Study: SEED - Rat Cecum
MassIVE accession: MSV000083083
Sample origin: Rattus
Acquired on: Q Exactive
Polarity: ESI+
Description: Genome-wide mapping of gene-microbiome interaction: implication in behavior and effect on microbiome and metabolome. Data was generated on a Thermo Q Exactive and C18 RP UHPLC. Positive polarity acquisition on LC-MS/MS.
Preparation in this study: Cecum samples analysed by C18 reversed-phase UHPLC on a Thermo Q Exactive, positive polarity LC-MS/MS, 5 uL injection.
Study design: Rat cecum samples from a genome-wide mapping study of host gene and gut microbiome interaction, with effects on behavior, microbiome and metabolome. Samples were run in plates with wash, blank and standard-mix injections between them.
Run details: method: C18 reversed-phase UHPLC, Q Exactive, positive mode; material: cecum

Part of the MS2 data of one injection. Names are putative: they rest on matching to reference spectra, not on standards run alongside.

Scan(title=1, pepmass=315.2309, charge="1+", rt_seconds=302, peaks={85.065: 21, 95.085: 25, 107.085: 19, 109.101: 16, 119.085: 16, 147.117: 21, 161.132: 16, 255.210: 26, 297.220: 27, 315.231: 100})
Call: The ion is C21H31O2+. Class: Steroids and steroid derivatives. Estimated probability 1.00.
Fragment ions: 85.065: C5H9O+; 95.085: C7H11+; 107.085: C8H11+; 109.101: C8H13+; 119.085: C9H11+; 147.117: C11H15+; 161.132: C12H17+; 255.210: C19H27+ loss of C2H4O2; 297.220: C21H29O+ loss of H2O; 315.231: precursor

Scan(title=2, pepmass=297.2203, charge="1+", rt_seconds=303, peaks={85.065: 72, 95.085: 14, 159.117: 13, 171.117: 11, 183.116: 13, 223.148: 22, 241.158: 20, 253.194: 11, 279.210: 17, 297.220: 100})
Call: The ion is C21H29O+. Class: Steroids and steroid derivatives. Estimated probability 0.96.
Fragment ions: 85.065: C5H9O+; 95.085: C7H11+; 159.117: C12H15+; 171.117: C13H15+; 183.116: C14H15+; 223.148: C17H19+ loss of C4H10O; 241.158: C17H21O+ loss of C4H8; 253.194: C19H25+ loss of C2H4O; 279.210: C21H27+ loss of H2O; 297.220: precursor

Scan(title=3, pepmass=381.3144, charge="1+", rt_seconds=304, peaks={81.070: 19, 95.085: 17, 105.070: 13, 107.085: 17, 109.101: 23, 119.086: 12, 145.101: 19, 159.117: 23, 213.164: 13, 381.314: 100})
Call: The ion is C27H41O+. Class: Steroids and steroid derivatives. Estimated probability 1.00.
Fragment ions: 81.070: C6H9+; 95.085: C7H11+; 105.070: C8H9+; 107.085: C8H11+; 109.101: C8H13+; 119.086: C9H11+; 145.101: C11H13+; 159.117: C12H15+; 213.164: C16H21+; 381.314: precursor

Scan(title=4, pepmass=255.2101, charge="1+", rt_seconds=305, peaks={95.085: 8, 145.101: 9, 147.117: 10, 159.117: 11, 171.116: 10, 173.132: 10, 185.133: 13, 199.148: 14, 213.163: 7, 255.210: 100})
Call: The ion is C19H27+. May be an in-source fragment. Estimated probability 1.00.
Fragment ions: 95.085: C7H11+; 145.101: C11H13+; 147.117: C11H15+; 159.117: C12H15+ loss of C7H12; 171.116: C13H15+ loss of C6H12; 173.132: C13H17+ loss of C6H10; 185.133: C14H17+ loss of C5H10; 199.148: C15H19+ loss of C4H8; 213.163: C16H21+ loss of C3H6; 255.210: precursor

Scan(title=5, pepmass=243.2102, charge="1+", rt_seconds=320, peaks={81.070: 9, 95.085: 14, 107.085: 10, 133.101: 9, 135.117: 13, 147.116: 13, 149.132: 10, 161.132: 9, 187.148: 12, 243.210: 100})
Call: The ion is C18H27+. Estimated probability 1.00.
Fragment ions: 81.070: C6H9+; 95.085: C7H11+; 107.085: C8H11+; 133.101: C10H13+; 135.117: C10H15+; 147.116: C11H15+ loss of C7H12; 149.132: C11H17+ loss of C7H10; 161.132: C12H17+ loss of C6H10; 187.148: C14H19+ loss of C4H8; 243.210: precursor

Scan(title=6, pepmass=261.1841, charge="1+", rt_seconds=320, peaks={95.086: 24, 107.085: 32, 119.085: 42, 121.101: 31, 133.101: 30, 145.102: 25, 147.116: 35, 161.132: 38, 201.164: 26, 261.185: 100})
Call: The ion is C17H25O2+. Estimated probability 1.00.
Fragment ions: 95.086: C7H11+; 107.085: C8H11+; 119.085: C9H11+; 121.101: C9H13+; 133.101: C10H13+; 145.102: C11H13+; 147.116: C11H15+; 161.132: C12H17+; 201.164: C15H21+ loss of C2H4O2; 261.185: precursor

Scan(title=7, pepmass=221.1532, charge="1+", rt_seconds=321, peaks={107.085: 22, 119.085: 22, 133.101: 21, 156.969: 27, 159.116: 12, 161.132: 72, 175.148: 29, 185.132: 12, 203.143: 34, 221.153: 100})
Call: The ion is C14H21O2+. Estimated probability 1.00.
Fragment ions: 107.085: C8H11+; 119.085: C9H11+; 133.101: C10H13+ loss of C4H8O2; 159.116: C12H15+ loss of C2H6O2; 161.132: C12H17+ loss of C2H4O2; 175.148: C13H19+ loss of CH2O2; 185.132: C14H17+ loss of 2 H2O; 203.143: C14H19O+ loss of H2O; 221.153: precursor

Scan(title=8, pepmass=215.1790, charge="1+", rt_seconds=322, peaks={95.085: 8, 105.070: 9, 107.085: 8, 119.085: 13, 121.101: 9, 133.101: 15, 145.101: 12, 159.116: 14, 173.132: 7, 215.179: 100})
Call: The ion is C16H23+. Estimated probability 1.00.
Fragment ions: 95.085: C7H11+; 105.070: C8H9+; 107.085: C8H11+; 119.085: C9H11+ loss of C7H12; 121.101: C9H13+ loss of C7H10; 133.101: C10H13+ loss of C6H10; 145.101: C11H13+ loss of C5H10; 159.116: C12H15+ loss of C4H8; 173.132: C13H17+ loss of C3H6; 215.179: precursor

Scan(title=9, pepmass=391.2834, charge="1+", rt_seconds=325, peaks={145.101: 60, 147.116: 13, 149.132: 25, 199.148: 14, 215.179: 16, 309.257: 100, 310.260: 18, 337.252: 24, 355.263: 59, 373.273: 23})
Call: [M+H]+ of 12-Ketolithocholic acid (C24H38O4); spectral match. C(=O)(O)CCC(C)C1CCC2C3CCC4CC(O)CCC4(C)C3CC(=O)C12C. Compound class: Steroids and steroid derivatives.
Fragment ions: 145.101: C11H13+; 147.116: C11H15+; 149.132: C11H17+; 199.148: C15H19+; 215.179: C16H23+; 309.257: C23H33+ loss of CH6O4; 337.252: C24H33O+ loss of 3 H2O; 355.263: C24H35O2+ loss of 2 H2O; 373.273: C24H37O3+ loss of H2O

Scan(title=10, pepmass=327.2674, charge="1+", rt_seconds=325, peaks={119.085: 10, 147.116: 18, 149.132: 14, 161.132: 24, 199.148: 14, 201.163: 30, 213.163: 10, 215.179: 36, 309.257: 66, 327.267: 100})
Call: The ion is C23H35O+. Class: Steroids and steroid derivatives. Estimated probability 1.00.
Fragment ions: 119.085: C9H11+; 147.116: C11H15+; 149.132: C11H17+; 161.132: C12H17+; 199.148: C15H19+; 201.163: C15H21+; 213.163: C16H21+; 215.179: C16H23+; 309.257: C23H33+ loss of H2O; 327.267: precursor

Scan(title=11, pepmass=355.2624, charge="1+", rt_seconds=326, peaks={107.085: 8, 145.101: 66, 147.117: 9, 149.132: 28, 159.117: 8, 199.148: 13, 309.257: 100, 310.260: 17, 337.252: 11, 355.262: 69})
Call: The ion is C24H35O2+. Class: Steroids and steroid derivatives. Estimated probability 1.00.
Fragment ions: 107.085: C8H11+; 145.101: C11H13+; 147.117: C11H15+; 149.132: C11H17+; 159.117: C12H15+; 199.148: C15H19+; 309.257: C23H33+ loss of CH2O2; 337.252: C24H33O+ loss of H2O; 355.262: precursor

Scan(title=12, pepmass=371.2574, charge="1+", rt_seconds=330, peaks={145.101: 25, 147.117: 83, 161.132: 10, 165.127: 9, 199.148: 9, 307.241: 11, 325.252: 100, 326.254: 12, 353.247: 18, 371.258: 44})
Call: The ion is C24H35O3+. Class: Steroids and steroid derivatives. Estimated probability 1.00.
Fragment ions: 145.101: C11H13+; 147.117: C11H15+; 161.132: C12H17+; 165.127: C11H17O+; 199.148: C15H19+; 307.241: C23H31+ loss of CH2O2 + H2O; 325.252: C23H33O+ loss of CH2O2; 353.247: C24H33O2+ loss of H2O; 371.258: precursor

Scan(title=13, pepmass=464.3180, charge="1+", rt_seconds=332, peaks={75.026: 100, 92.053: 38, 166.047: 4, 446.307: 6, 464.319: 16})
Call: C27H46NO3S+; most likely C27H45NO3S as [M+H]+. No structure assigned. Class: Steroids and steroid derivatives. Estimated probability 0.95.
Structure candidates for C27H45NO3S [M+H]+, most likely first: CSCCNC(=O)CCC(C)C1CCC2C3C(=O)CC4CC(O)CCC4(C)C3CCC12C (in silico), p=0.15; none of these, p=0.85
Fragment ions: 75.026: C3H7S+; 92.053: C3H10NS+; 446.307: C27H44NO2S+ loss of H2O; 464.319: precursor

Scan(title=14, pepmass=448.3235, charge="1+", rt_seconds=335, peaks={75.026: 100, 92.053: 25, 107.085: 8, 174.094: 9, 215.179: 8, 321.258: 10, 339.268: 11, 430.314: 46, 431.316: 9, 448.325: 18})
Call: Ion formula probably C27H46NO2S+. Estimated probability 0.84.
Fragment ions: 75.026: C3H7S+; 92.053: C3H10NS+; 107.085: C8H11+; 174.094: C8H16NOS+; 215.179: C16H23+; 321.258: C24H33+; 339.268: C24H35O+; 430.314: C27H44NOS+ loss of H2O; 448.325: precursor

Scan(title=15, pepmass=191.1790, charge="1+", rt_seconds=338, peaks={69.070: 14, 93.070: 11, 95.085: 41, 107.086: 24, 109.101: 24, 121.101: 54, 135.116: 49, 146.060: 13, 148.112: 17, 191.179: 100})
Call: The ion is C14H23+. Estimated probability 1.00.
Fragment ions: 69.070: C5H9+; 93.070: C7H9+ loss of C7H14; 95.085: C7H11+ loss of C7H12; 107.086: C8H11+ loss of C6H12; 109.101: C8H13+ loss of C6H10; 121.101: C9H13+ loss of C5H10; 135.116: C10H15+ loss of C4H8; 191.179: precursor

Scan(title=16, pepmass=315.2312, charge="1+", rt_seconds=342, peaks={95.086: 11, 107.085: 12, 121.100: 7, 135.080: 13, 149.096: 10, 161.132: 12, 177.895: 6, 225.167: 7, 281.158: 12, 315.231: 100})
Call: The ion is C21H31O2+. Estimated probability 0.97.
Structure candidates for C21H30O2 [M+H]+, most likely first: CCC1=CCC2C3CC=C4CC(O)CC(=O)C4(C)C3CCC12C, p=0.10; C=CC1CC2(C)C(=CC1=O)CCC1C2CCC2(C)C(O)CCC12, p=0.05; none of these, p=0.85
Fragment ions: 95.086: C7H11+; 107.085: C8H11+; 121.100: C9H13+; 135.080: C9H11O+; 149.096: C10H13O+; 161.132: C12H17+; 315.231: precursor

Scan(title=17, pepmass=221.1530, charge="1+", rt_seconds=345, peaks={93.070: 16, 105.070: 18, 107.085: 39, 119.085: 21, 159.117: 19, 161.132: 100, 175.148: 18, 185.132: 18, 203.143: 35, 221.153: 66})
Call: The ion is C14H21O2+. Estimated probability 1.00.
Fragment ions: 93.070: C7H9+; 105.070: C8H9+; 107.085: C8H11+; 119.085: C9H11+; 159.117: C12H15+ loss of C2H6O2; 161.132: C12H17+ loss of C2H4O2; 175.148: C13H19+ loss of CH2O2; 185.132: C14H17+ loss of 2 H2O; 203.143: C14H19O+ loss of H2O; 221.153: precursor

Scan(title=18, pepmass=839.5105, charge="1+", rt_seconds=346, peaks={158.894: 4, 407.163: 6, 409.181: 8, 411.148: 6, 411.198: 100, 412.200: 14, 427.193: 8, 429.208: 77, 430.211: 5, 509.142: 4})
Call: No confident match or formula.

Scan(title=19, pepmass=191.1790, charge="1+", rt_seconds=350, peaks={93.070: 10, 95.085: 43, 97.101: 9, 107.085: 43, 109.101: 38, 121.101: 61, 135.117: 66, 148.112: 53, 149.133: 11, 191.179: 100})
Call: The ion is C14H23+. Estimated probability 1.00.
Fragment ions: 93.070: C7H9+ loss of C7H14; 95.085: C7H11+ loss of C7H12; 97.101: C7H13+ loss of C7H10; 107.085: C8H11+ loss of C6H12; 109.101: C8H13+ loss of C6H10; 121.101: C9H13+ loss of C5H10; 135.117: C10H15+ loss of C4H8; 149.133: C11H17+ loss of C3H6; 191.179: precursor

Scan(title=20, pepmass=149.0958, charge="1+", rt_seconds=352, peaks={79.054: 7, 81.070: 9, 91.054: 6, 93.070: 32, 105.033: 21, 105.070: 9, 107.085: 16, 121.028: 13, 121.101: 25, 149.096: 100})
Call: The ion is C10H13O+. Estimated probability 1.00.
Fragment ions: 79.054: C6H7+ loss of C4H6O; 81.070: C6H9+ loss of C4H4O; 91.054: C7H7+ loss of C3H6O; 93.070: C7H9+ loss of C3H4O; 105.033: C7H5O+ loss of C3H8; 105.070: C8H9+ loss of C2H4O; 107.085: C8H11+ loss of C2H2O; 121.101: C9H13+ loss of CO; 149.096: precursor

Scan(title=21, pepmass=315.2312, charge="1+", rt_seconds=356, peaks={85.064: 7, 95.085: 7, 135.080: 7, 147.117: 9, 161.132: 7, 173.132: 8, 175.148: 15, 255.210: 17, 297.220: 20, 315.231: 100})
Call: The ion is C21H31O2+. Estimated probability 0.99.
Fragment ions: 85.064: C5H9O+; 95.085: C7H11+; 135.080: C9H11O+; 147.117: C11H15+; 161.132: C12H17+; 173.132: C13H17+; 175.148: C13H19+; 255.210: C19H27+ loss of C2H4O2; 297.220: C21H29O+ loss of H2O; 315.231: precursor

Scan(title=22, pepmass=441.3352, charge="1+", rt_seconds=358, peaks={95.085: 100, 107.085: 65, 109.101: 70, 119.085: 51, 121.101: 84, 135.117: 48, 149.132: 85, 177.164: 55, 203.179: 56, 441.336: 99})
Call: Level 3: related to the [M+H-2H2O]+ ion of Obeticholic acid, CCC1C(O)C2C3CCC(C(C)CCC(=O)O)C3(C)CCC2C2(C)CCC(O)CC12, with +C3H4O (+56.0262 Da). That gives C29H45O3+. The formula is firmer than the structure.
Fragment ions: 95.085: C7H11+; 107.085: C8H11+; 109.101: C8H13+; 119.085: C9H11+; 121.101: C9H13+; 135.117: C10H15+; 149.132: C11H17+; 177.164: C13H21+; 203.179: C15H23+; 441.336: precursor

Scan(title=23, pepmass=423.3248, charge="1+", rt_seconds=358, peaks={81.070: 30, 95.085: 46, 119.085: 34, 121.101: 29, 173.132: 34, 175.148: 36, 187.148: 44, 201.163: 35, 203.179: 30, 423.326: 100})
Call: The ion is C29H43O2+. Estimated probability 1.00.
Fragment ions: 81.070: C6H9+; 95.085: C7H11+; 119.085: C9H11+; 121.101: C9H13+; 173.132: C13H17+; 175.148: C13H19+; 187.148: C14H19+; 201.163: C15H21+; 203.179: C15H23+; 423.326: precursor

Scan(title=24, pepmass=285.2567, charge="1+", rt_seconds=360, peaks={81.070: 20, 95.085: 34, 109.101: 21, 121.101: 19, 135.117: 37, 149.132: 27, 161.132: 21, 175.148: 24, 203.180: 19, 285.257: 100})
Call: The ion is C21H33+. Class: Steroids and steroid derivatives. Estimated probability 1.00.
Structure candidates, most likely first: pregnanediol, CC(O)C1CCC2C3CCC4CC(O)CCC4(C)C3CCC12C as [M+H-2H2O]+, p=0.46; 5alpha-pregnene-3beta-ol, C=CC1CCC2C3CCC4CC(O)CCC4(C)C3CCC12C as [M+H-H2O]+, p=0.04; none of these, p=0.50
Fragment ions: 81.070: C6H9+; 95.085: C7H11+; 109.101: C8H13+; 121.101: C9H13+; 135.117: C10H15+; 149.132: C11H17+; 161.132: C12H17+; 175.148: C13H19+; 203.180: C15H23+ loss of C6H10; 285.257: precursor

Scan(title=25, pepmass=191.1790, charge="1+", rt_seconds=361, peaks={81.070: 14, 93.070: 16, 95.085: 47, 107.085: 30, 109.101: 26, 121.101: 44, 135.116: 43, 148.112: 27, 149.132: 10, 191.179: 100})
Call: The ion is C14H23+. Estimated probability 1.00.
Fragment ions: 81.070: C6H9+; 93.070: C7H9+ loss of C7H14; 95.085: C7H11+ loss of C7H12; 107.085: C8H11+ loss of C6H12; 109.101: C8H13+ loss of C6H10; 121.101: C9H13+ loss of C5H10; 135.116: C10H15+ loss of C4H8; 149.132: C11H17+ loss of C3H6; 191.179: precursor

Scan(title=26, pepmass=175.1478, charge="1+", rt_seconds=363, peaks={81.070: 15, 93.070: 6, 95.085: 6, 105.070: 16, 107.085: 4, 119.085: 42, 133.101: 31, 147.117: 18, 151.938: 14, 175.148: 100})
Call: The ion is C13H19+. Estimated probability 1.00.
Fragment ions: 81.070: C6H9+ loss of C7H10; 93.070: C7H9+ loss of C6H10; 95.085: C7H11+ loss of C6H8; 105.070: C8H9+ loss of C5H10; 107.085: C8H11+ loss of C5H8; 119.085: C9H11+ loss of C4H8; 133.101: C10H13+ loss of C3H6; 147.117: C11H15+ loss of C2H4; 175.148: precursor

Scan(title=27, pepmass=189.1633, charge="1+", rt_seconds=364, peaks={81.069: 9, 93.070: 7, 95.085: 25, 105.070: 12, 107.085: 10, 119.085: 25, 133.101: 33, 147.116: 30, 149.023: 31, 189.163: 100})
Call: The ion is C14H21+. Estimated probability 1.00.
Fragment ions: 81.069: C6H9+; 93.070: C7H9+ loss of C7H12; 95.085: C7H11+ loss of C7H10; 105.070: C8H9+ loss of C6H12; 107.085: C8H11+ loss of C6H10; 119.085: C9H11+ loss of C5H10; 133.101: C10H13+ loss of C4H8; 147.116: C11H15+ loss of C3H6; 189.163: precursor

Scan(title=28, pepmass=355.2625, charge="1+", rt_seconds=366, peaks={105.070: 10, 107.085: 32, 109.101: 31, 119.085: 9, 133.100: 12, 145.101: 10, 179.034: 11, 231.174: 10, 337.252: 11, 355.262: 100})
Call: The ion is C24H35O2+. May be an in-source fragment. Estimated probability 1.00.
Fragment ions: 105.070: C8H9+; 107.085: C8H11+; 109.101: C8H13+; 119.085: C9H11+; 133.100: C10H13+; 145.101: C11H13+; 231.174: C16H23O+; 337.252: C24H33O+ loss of H2O; 355.262: precursor

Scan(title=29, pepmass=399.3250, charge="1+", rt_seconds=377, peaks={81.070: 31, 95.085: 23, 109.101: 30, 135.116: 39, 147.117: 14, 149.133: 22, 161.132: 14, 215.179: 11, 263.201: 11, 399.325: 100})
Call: C27H43O2+; most likely C27H46O4 as [M+H-2H2O]+. No structure assigned. Class: Steroids and steroid derivatives. Estimated probability 0.71.
Structure candidates, most likely first: 3beta,7beta-Dihydroxy-5beta-cholestan-26-oic acid, CC(CCCC(C)C1CCC2C3C(O)CC4CC(O)CCC4(C)C3CCC12C)C(=O)O as [M+H-2H2O]+, p=0.20; 3-hydroxy-5-cholestenoic acid, CC(CCCC(C)C1CCC2C3CC=C4CC(O)CCC4(C)C3CCC12C)C(=O)O as [M+H-H2O]+, p=0.20; none of these, p=0.60
Fragment ions: 81.070: C6H9+; 95.085: C7H11+; 109.101: C8H13+; 135.116: C10H15+; 147.117: C11H15+; 149.133: C11H17+; 161.132: C12H17+; 215.179: C16H23+; 263.201: C17H27O2+; 399.325: precursor

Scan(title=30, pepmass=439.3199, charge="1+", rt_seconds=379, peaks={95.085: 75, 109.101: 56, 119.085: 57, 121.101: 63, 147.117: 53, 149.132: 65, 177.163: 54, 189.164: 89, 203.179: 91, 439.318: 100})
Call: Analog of 3-Hydroxy-11-ursen-28,13-olide (CC1CCC23CCC4(C)C5(C)CCC6C(C)(C)C(O)CCC6(C)C5C=CC4(OC2=O)C3C1C); mass difference -16.0313, -CH4. So [M+H]+ of C29H42O3. The formula is firmer than the structure.
Fragment ions: 95.085: C7H11+; 109.101: C8H13+; 119.085: C9H11+; 121.101: C9H13+; 147.117: C11H15+; 149.132: C11H17+; 177.163: C13H21+; 189.164: C14H21+; 203.179: C15H23+; 439.318: precursor

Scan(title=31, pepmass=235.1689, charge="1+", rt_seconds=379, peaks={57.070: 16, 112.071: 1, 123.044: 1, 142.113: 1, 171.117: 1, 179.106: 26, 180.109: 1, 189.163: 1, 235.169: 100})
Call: The ion is C15H23O2+. Estimated probability 1.00.
Fragment ions: 57.070: C4H9+; 123.044: C7H7O2+; 171.117: C13H15+ loss of C2H8O2; 179.106: C11H15O2+ loss of C4H8; 189.163: C14H21+ loss of CH2O2; 235.169: precursor

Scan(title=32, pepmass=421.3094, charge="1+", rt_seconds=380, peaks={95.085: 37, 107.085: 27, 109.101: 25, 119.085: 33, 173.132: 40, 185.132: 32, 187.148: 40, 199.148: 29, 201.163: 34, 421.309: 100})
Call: The ion is C29H41O2+. Estimated probability 0.99.
Fragment ions: 95.085: C7H11+; 107.085: C8H11+; 109.101: C8H13+; 119.085: C9H11+; 173.132: C13H17+; 185.132: C14H17+; 187.148: C14H19+; 199.148: C15H19+; 201.163: C15H21+; 421.309: precursor

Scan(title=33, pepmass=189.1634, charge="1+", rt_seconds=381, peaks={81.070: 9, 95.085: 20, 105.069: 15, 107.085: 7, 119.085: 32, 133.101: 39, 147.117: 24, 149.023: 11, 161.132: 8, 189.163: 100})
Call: The ion is C14H21+. Estimated probability 1.00. Co-elutes with 30, which gives this ion as a fragment: possibly formed in the source.
Fragment ions: 81.070: C6H9+; 95.085: C7H11+ loss of C7H10; 105.069: C8H9+ loss of C6H12; 107.085: C8H11+ loss of C6H10; 119.085: C9H11+ loss of C5H10; 133.101: C10H13+ loss of C4H8; 147.117: C11H15+ loss of C3H6; 161.132: C12H17+ loss of C2H4; 189.163: precursor

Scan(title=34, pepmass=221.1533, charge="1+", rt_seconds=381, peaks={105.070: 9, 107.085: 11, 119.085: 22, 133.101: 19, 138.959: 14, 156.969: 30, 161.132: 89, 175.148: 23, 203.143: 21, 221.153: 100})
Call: The ion is C14H21O2+. Estimated probability 1.00.
Fragment ions: 105.070: C8H9+; 107.085: C8H11+; 119.085: C9H11+; 133.101: C10H13+ loss of C4H8O2; 161.132: C12H17+ loss of C2H4O2; 175.148: C13H19+ loss of CH2O2; 203.143: C14H19O+ loss of H2O; 221.153: precursor

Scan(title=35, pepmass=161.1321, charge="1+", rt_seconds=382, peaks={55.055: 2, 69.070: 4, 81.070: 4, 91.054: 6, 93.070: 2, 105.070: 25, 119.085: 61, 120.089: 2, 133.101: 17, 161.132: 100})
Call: The ion is C12H17+. Estimated probability 1.00.
Fragment ions: 69.070: C5H9+ loss of C7H8; 81.070: C6H9+ loss of C6H8; 91.054: C7H7+ loss of C5H10; 105.070: C8H9+ loss of C4H8; 119.085: C9H11+ loss of C3H6; 133.101: C10H13+ loss of C2H4; 161.132: precursor

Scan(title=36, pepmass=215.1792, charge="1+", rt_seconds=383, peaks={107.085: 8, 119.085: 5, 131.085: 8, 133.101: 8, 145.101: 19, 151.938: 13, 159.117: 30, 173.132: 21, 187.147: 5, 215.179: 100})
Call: The ion is C16H23+. Estimated probability 1.00.
Fragment ions: 107.085: C8H11+; 119.085: C9H11+ loss of C7H12; 131.085: C10H11+ loss of C6H12; 133.101: C10H13+ loss of C6H10; 145.101: C11H13+ loss of C5H10; 159.117: C12H15+ loss of C4H8; 173.132: C13H17+ loss of C3H6; 187.147: C14H19+ loss of C2H4; 215.179: precursor

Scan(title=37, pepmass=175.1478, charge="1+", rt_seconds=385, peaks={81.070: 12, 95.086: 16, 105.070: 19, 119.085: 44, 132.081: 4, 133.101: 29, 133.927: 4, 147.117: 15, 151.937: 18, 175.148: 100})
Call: The ion is C13H19+. Estimated probability 1.00.
Fragment ions: 81.070: C6H9+ loss of C7H10; 95.086: C7H11+ loss of C6H8; 105.070: C8H9+ loss of C5H10; 119.085: C9H11+ loss of C4H8; 133.101: C10H13+ loss of C3H6; 147.117: C11H15+ loss of C2H4; 175.148: precursor

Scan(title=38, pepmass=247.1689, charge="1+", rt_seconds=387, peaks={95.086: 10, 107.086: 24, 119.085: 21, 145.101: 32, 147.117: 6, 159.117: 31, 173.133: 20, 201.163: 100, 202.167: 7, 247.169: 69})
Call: The ion is C16H23O2+. Estimated probability 1.00.
Fragment ions: 95.086: C7H11+; 107.086: C8H11+; 119.085: C9H11+; 145.101: C11H13+; 147.117: C11H15+; 159.117: C12H15+ loss of C4H8O2; 173.133: C13H17+ loss of C3H6O2; 201.163: C15H21+ loss of CH2O2; 247.169: precursor
